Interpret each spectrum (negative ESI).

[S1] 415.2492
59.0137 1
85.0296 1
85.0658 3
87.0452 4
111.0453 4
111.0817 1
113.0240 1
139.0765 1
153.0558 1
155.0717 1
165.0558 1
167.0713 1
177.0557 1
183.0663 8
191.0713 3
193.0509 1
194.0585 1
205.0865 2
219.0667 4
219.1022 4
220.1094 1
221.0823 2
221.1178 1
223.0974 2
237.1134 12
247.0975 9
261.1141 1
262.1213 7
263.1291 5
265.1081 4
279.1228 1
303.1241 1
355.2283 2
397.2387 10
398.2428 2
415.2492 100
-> Ion formula C25H35O5-; adduct and structure open. Collision energy 27.5.
Peak assignments: 59.0137: C2H3O2- | 85.0296: C4H5O2- | 85.0658: C5H9O- | 87.0452: C4H7O2- | 111.0453: C6H7O2- | 111.0817: C7H11O- | 113.0240: C5H5O3- | 139.0765: C8H11O2- | 153.0558: C8H9O3- | 155.0717: C8H11O3- | 165.0558: C9H9O3- | 167.0713: C9H11O3- | 177.0557: C10H9O3- | 183.0663: C9H11O4- | 191.0713: C11H11O3- | 193.0509: C10H9O4- | 194.0585: C10H10O4-• | 205.0865: C12H13O3- | 219.0667: C12H11O4- | 219.1022: C13H15O3- | 221.0823: C12H13O4- | 221.1178: C13H17O3- | 223.0974: C12H15O4- | 237.1134: C13H17O4- | 247.0975: C14H15O4- | 261.1141: C15H17O4- | 262.1213: C15H18O4-• | 263.1291: C15H19O4- | 265.1081: C14H17O5- | 303.1241: C17H19O5- | 355.2283: C23H31O3- | 397.2387: C25H33O4- | 415.2492: precursor

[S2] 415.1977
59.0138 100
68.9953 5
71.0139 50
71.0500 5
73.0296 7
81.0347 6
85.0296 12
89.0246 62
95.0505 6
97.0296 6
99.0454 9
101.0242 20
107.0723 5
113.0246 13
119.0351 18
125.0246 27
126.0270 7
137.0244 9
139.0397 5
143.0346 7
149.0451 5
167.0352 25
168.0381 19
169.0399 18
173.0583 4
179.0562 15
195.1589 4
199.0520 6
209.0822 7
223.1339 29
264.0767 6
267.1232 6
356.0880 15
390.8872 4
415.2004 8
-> Ion formula C20H31O9-; adduct and structure open. Collision energy 27.5.
Peak assignments: 59.0138: C2H3O2- | 71.0139: C3H3O2- | 71.0500: C4H7O- | 73.0296: C3H5O2- | 81.0347: C5H5O- | 85.0296: C4H5O2- | 89.0246: C3H5O3- | 95.0505: C6H7O- | 97.0296: C5H5O2- | 99.0454: C5H7O2- | 101.0242: C4H5O3- | 107.0723: C4H11O3- | 113.0246: C5H5O3- | 119.0351: C4H7O4- | 125.0246: C6H5O3- | 137.0244: C7H5O3- | 139.0397: C7H7O3- | 143.0346: C6H7O4- | 149.0451: C5H9O5- | 167.0352: C8H7O4- | 179.0562: C6H11O6- | 209.0822: C11H13O4- | 223.1339: C13H19O3- | 267.1232: C14H19O5- | 415.2004: precursor

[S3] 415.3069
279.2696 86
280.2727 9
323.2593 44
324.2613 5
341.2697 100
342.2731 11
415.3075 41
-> Ion formula C23H43O6-; adduct and structure open. Collision energy 27.5.
Peak assignments: 279.2696: C19H35O- | 323.2593: C20H35O3- | 341.2697: C20H37O4- | 415.3075: precursor

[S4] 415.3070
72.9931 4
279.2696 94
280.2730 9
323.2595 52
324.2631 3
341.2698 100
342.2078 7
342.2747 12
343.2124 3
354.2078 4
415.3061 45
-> Ion formula C23H43O6-; adduct and structure open. Collision energy 27.5.
Peak assignments: 279.2696: C19H35O- | 323.2595: C20H35O3- | 341.2698: C20H37O4- | 415.3061: precursor

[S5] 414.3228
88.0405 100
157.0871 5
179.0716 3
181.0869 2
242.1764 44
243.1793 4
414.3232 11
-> Precursor ion composition C23H44NO5-; no structure assigned. Collision energy 27.5.
Peak assignments: 88.0405: C3H6NO2- | 157.0871: C8H13O3- | 242.1764: C13H24NO3- | 414.3232: precursor

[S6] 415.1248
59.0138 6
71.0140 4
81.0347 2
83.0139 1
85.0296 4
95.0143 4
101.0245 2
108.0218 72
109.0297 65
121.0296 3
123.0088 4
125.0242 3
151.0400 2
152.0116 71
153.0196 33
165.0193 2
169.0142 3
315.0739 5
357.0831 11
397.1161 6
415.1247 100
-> Likely formula C18H24O11 ([M-H]-, ion C18H23O11-). Collision energy 27.5.
Peak assignments: 59.0138: C2H3O2- | 71.0140: C3H3O2- | 85.0296: C4H5O2- | 95.0143: C5H3O2- | 108.0218: C6H4O2-• | 109.0297: C6H5O2- | 121.0296: C7H5O2- | 152.0116: C7H4O4-• | 153.0196: C7H5O4- | 357.0831: C15H17O10- | 415.1247: precursor

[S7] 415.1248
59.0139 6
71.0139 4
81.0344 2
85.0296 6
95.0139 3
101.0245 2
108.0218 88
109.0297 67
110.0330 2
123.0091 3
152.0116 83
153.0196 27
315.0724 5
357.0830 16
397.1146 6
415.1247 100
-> Likely formula C18H24O11 ([M-H]-, ion C18H23O11-). Collision energy 27.5.
Peak assignments: 59.0139: C2H3O2- | 71.0139: C3H3O2- | 85.0296: C4H5O2- | 108.0218: C6H4O2-• | 109.0297: C6H5O2- | 152.0116: C7H4O4-• | 153.0196: C7H5O4- | 315.0724: C13H15O9- | 357.0830: C15H17O10- | 397.1146: C18H21O10- | 415.1247: precursor

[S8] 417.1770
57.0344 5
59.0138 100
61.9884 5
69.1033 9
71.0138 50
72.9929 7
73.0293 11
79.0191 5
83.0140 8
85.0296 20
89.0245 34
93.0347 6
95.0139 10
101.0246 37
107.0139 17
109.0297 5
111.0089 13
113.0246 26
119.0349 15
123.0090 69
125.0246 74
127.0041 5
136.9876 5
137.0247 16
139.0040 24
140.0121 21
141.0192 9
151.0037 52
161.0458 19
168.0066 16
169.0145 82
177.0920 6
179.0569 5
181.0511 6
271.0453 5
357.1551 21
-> Formula only (level 4): ion C19H29O10-; adduct uncertain. Collision energy 27.5.
Peak assignments: 57.0344: C3H5O- | 59.0138: C2H3O2- | 71.0138: C3H3O2- | 72.9929: C2HO3- | 73.0293: C3H5O2- | 79.0191: C5H3O- | 83.0140: C4H3O2- | 85.0296: C4H5O2- | 89.0245: C3H5O3- | 93.0347: C6H5O- | 95.0139: C5H3O2- | 101.0246: C4H5O3- | 109.0297: C6H5O2- | 111.0089: C5H3O3- | 113.0246: C5H5O3- | 119.0349: C4H7O4- | 125.0246: C6H5O3- | 127.0041: C5H3O4- | 137.0247: C7H5O3- | 140.0121: C6H4O4-• | 141.0192: C6H5O4- | 161.0458: C6H9O5- | 168.0066: C7H4O5-• | 169.0145: C7H5O5- | 177.0920: C11H13O2- | 179.0569: C6H11O6- | 181.0511: C9H9O4- | 271.0453: C11H11O8- | 357.1551: C17H25O8-

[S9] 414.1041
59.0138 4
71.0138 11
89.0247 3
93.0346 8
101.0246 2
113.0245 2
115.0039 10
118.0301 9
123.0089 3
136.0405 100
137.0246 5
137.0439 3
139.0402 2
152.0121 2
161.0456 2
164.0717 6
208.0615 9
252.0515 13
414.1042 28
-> Likely formula C17H21NO11 ([M-H]-, ion C17H20NO11-). Likely class: Carboxylic acids and derivatives. Collision energy 27.5.
Peak assignments: 59.0138: C2H3O2- | 71.0138: C3H3O2- | 93.0346: C6H5O- | 115.0039: C4H3O4- | 118.0301: C7H4NO- | 136.0405: C7H6NO2- | 137.0246: C7H5O3- | 164.0717: C9H10NO2- | 208.0615: C10H10NO4- | 252.0515: C11H10NO6- | 414.1042: precursor
Chance of each structure for C17H21NO11 [M-H]-: O=C(O)CC(NC(=O)c1ccccc1OC1OC(CO)C(O)C(O)C1O)C(=O)O (in silico) (22%) | other (78%)

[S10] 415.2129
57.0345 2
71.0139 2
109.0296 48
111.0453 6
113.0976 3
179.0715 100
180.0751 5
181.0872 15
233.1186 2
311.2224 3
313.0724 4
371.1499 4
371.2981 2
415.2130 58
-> Likely formula C24H32O6 ([M-H]-, ion C24H31O6-). Collision energy 27.5.
Peak assignments: 109.0296: C6H5O2- | 111.0453: C6H7O2- | 179.0715: C10H11O3- | 181.0872: C10H13O3- | 371.1499: C21H23O6- | 415.2130: precursor

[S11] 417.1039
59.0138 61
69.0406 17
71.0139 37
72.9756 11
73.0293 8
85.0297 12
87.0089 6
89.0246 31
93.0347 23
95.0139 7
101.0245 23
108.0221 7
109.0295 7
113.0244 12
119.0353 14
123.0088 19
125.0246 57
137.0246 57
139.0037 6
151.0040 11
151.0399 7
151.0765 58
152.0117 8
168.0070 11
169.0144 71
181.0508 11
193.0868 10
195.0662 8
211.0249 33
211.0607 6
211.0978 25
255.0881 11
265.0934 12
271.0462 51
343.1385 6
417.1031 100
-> Likely formula C17H22O12 ([M-H]-, ion C17H21O12-). Collision energy 27.5.
Peak assignments: 59.0138: C2H3O2- | 71.0139: C3H3O2- | 73.0293: C3H5O2- | 85.0297: C4H5O2- | 87.0089: C3H3O3- | 89.0246: C3H5O3- | 93.0347: C6H5O- | 95.0139: C5H3O2- | 101.0245: C4H5O3- | 109.0295: C6H5O2- | 113.0244: C5H5O3- | 119.0353: C4H7O4- | 125.0246: C6H5O3- | 137.0246: C7H5O3- | 151.0399: C8H7O3- | 151.0765: C9H11O2- | 152.0117: C7H4O4-• | 168.0070: C7H4O5-• | 169.0144: C7H5O5- | 181.0508: C9H9O4- | 193.0868: C11H13O3- | 195.0662: C10H11O4- | 211.0249: C9H7O6- | 211.0607: C10H11O5- | 211.0978: C11H15O4- | 255.0881: C12H15O6- | 265.0934: C10H17O8- | 271.0462: C11H11O8- | 417.1031: precursor
Chance of each structure for C17H22O12 [M-H]-: CC(C)(OC1OC(COC(=O)c2cc(O)c(O)c(O)c2)C(O)C(O)C1O)C(=O)O (in silico) (18%) | other (82%)

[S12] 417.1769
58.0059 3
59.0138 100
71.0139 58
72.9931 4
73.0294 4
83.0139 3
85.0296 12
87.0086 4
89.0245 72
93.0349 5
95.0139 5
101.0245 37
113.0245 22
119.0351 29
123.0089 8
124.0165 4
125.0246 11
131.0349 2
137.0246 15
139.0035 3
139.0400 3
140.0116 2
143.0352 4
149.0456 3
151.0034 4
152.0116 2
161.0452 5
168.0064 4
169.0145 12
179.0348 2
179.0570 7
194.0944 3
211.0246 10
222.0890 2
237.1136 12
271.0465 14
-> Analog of 2-(6-hydroxy-2,6-dimethylocta-2,7-dienoxy)-6-(hydroxymethyl)oxane-3,4,5-triol (C=CC(C)(O)CCC=C(C)COC1OC(CO)C(O)C(O)C1O); mass difference +86.0004, +C3H2O3. That gives C19H30O10 ([M-H]-). The link is tentative. Collision energy 27.5.
Peak assignments: 59.0138: C2H3O2- | 71.0139: C3H3O2- | 72.9931: C2HO3- | 73.0294: C3H5O2- | 83.0139: C4H3O2- | 85.0296: C4H5O2- | 87.0086: C3H3O3- | 89.0245: C3H5O3- | 95.0139: C5H3O2- | 101.0245: C4H5O3- | 113.0245: C5H5O3- | 119.0351: C4H7O4- | 125.0246: C6H5O3- | 131.0349: C5H7O4- | 143.0352: C6H7O4- | 161.0452: C6H9O5- | 169.0145: C7H5O5- | 211.0246: C9H7O6- | 237.1136: C13H17O4-

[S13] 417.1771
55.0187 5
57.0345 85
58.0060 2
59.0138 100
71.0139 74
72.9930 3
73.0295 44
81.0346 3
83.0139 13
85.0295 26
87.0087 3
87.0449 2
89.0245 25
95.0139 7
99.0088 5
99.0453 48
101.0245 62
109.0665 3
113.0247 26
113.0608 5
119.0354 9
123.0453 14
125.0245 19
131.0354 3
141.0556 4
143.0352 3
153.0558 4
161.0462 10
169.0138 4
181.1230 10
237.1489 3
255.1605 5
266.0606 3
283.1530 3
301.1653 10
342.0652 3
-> Likely formula C19H30O10 ([M-H]-, ion C19H29O10-). Collision energy 27.5.
Peak assignments: 55.0187: C3H3O- | 57.0345: C3H5O- | 59.0138: C2H3O2- | 71.0139: C3H3O2- | 73.0295: C3H5O2- | 83.0139: C4H3O2- | 85.0295: C4H5O2- | 89.0245: C3H5O3- | 95.0139: C5H3O2- | 99.0088: C4H3O3- | 99.0453: C5H7O2- | 101.0245: C4H5O3- | 113.0247: C5H5O3- | 113.0608: C6H9O2- | 119.0354: C4H7O4- | 123.0453: C7H7O2- | 125.0245: C6H5O3- | 141.0556: C7H9O3- | 161.0462: C6H9O5- | 169.0138: C7H5O5- | 181.1230: C11H17O2- | 255.1605: C14H23O4- | 301.1653: C15H25O6-

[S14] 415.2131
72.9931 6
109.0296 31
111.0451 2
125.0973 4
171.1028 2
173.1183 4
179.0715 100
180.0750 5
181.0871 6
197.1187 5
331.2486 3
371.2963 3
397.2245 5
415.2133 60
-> Likely formula C24H32O6 ([M-H]-, ion C24H31O6-). Collision energy 27.5.
Peak assignments: 72.9931: C2HO3- | 109.0296: C6H5O2- | 125.0973: C8H13O- | 179.0715: C10H11O3- | 181.0871: C10H13O3- | 197.1187: C11H17O3- | 415.2133: precursor

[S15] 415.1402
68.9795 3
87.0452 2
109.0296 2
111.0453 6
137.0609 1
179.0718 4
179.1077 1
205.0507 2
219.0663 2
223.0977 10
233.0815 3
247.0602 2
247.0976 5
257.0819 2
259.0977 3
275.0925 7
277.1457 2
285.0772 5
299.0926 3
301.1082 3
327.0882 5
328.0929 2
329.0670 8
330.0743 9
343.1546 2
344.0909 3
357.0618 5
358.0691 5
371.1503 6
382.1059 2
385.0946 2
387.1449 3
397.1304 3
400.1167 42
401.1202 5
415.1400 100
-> Likely formula C22H24O8 ([M-H]-, ion C22H23O8-). Collision energy 27.5.
Peak assignments: 109.0296: C6H5O2- | 111.0453: C6H7O2- | 179.0718: C10H11O3- | 219.0663: C12H11O4- | 223.0977: C12H15O4- | 233.0815: C13H13O4- | 247.0976: C14H15O4- | 257.0819: C15H13O4- | 259.0977: C15H15O4- | 275.0925: C15H15O5- | 285.0772: C16H13O5- | 299.0926: C17H15O5- | 301.1082: C17H17O5- | 327.0882: C18H15O6- | 329.0670: C17H13O7- | 330.0743: C17H14O7-• | 343.1546: C20H23O5- | 357.0618: C18H13O8- | 358.0691: C18H14O8-• | 371.1503: C21H23O6- | 385.0946: C20H17O8- | 387.1449: C21H23O7- | 397.1304: C22H21O7- | 400.1167: C21H20O8-• | 415.1400: precursor

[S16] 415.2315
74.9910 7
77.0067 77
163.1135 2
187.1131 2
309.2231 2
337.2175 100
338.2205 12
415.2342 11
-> Ion formula C25H35O3S-; adduct and structure open. Collision energy 27.5.
Peak assignments: 74.9910: C2H3OS- | 77.0067: C2H5OS- | 337.2175: C23H29O2- | 415.2342: precursor

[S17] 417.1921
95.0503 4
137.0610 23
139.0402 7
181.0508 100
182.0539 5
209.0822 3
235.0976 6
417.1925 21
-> Likely formula C23H30O7 ([M-H]-, ion C23H29O7-). Collision energy 27.5.
Peak assignments: 95.0503: C6H7O- | 137.0610: C8H9O2- | 139.0402: C7H7O3- | 181.0508: C9H9O4- | 235.0976: C13H15O4- | 417.1925: precursor

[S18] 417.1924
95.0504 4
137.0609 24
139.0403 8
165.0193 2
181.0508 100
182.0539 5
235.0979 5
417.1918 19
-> Likely formula C23H30O7 ([M-H]-, ion C23H29O7-). Collision energy 27.5.
Peak assignments: 95.0504: C6H7O- | 137.0609: C8H9O2- | 139.0403: C7H7O3- | 181.0508: C9H9O4- | 235.0979: C13H15O4- | 417.1918: precursor

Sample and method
Organism listed for the study: Callistemon rigidus
MS platform: Q Exactive
Study: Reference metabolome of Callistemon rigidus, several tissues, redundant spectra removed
